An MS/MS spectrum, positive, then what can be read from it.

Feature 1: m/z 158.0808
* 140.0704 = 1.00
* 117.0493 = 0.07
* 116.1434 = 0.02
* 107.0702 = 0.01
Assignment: The ion is C7H12NO3+. Estimated probability 0.90. Observed at 936 s. Energy setting: 35.

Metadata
Organism listed for the study: Brassica oleracea var. capitata
Instrument: LTQ-FT (Thermo Fisher Scientific)
This injection: cultivar: T-767; organism: Brassica oleracea var. capitata; tissue: leaf
Study: Comparison of leaf metabolites among cabbage varieties
